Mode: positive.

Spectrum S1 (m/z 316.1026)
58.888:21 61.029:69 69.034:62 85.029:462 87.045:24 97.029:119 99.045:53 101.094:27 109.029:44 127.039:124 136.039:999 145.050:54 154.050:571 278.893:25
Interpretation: The ion is C13H18NO8+. It comes off at 288 s.
Peak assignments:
m/z 61.029 C2H5O2+
m/z 69.034 C4H5O+
m/z 85.029 C4H5O2+
m/z 97.029 C5H5O2+
m/z 99.045 C5H7O2+
m/z 109.029 C6H5O2+
m/z 127.039 C6H7O3+ (loss of C7H11NO5)
m/z 136.039 C7H6NO2+ (loss of C6H12O6)
m/z 145.050 C6H9O4+ (loss of C7H9NO4)
m/z 154.050 C7H8NO3+ (loss of C6H10O5)

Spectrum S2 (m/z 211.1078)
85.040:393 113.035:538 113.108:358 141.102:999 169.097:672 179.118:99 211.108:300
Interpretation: The ion is C10H15N2O3+. Likely class: Carboxylic acids and derivatives. It comes off at 296 s.
Peak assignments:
m/z 85.040 C3H5N2O+ (loss of C7H10O2)
m/z 113.035 C4H5N2O2+ (loss of C6H10O)
m/z 113.108 C6H13N2+ (loss of C4H2O3)
m/z 141.102 C7H13N2O+ (loss of C3H2O2)
m/z 169.097 C8H13N2O2+ (loss of C2H2O)
m/z 211.108 precursor

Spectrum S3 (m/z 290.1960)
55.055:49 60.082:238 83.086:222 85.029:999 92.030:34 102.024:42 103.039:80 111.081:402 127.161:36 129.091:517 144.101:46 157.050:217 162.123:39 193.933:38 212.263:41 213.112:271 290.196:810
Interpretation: Level 3: CAR 7:0;O | C14H27NO5 | [M+H]+. It comes off at 297 s.
Peak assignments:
m/z 55.055 C4H7+
m/z 60.082 C3H10N+
m/z 83.086 C6H11+
m/z 85.029 C4H5O2+
m/z 103.039 C4H7O3+ (loss of C10H21NO2)
m/z 111.081 C7H11O+ (loss of C7H17NO4)
m/z 129.091 C7H13O2+ (loss of C7H15NO3)
m/z 157.050 C7H9O4+ (loss of C7H19NO)
m/z 213.112 C11H17O4+ (loss of C3H11NO)
m/z 290.196 precursor

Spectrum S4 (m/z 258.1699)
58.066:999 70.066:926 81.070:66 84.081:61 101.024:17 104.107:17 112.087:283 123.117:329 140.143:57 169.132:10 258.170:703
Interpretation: Ion C13H24NO4+, likely [M+H]+ of C13H23NO4; structure open. It comes off at 297 s.
Peak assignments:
m/z 58.066 C3H8N+
m/z 70.066 C4H8N+ (loss of C9H16O4)
m/z 81.070 C6H9+ (loss of C7H15NO4)
m/z 84.081 C5H10N+ (loss of C8H14O4)
m/z 123.117 C9H15+ (loss of C4H9NO4)
m/z 140.143 C9H18N+ (loss of C4H6O4)
m/z 258.170 precursor
Structure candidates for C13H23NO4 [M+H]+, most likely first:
37% 4-oxo-4-(2,2,6,6-tetramethylpiperidin-4-yl)oxybutanoic acid, CC1(C)CC(OC(=O)CCC(=O)O)CC(C)(C)N1
3% COC(=O)CC(=O)OC1CC(C)(C)NC(C)(C)C1
60% not listed

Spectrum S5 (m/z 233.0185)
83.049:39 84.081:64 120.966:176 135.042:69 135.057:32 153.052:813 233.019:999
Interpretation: The ion is C6H11NaO6P+. This ion alone may not settle the call. It comes off at 299 s.
Peak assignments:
m/z 83.049 C5H7O+ (loss of CH4NaO5P)
m/z 135.042 C6H8NaO2+ (loss of H3PO4)
m/z 153.052 C6H10NaO3+ (loss of HPO3)
m/z 233.019 precursor

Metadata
Organism or sample type: Caenorhabditis elegans
Acquired on: Q Exactive HF
Sample metadata: genotype: glo-1 null mutant; method: MS2 acquisition: top5; material: worm body (endo-metabolome)
Title: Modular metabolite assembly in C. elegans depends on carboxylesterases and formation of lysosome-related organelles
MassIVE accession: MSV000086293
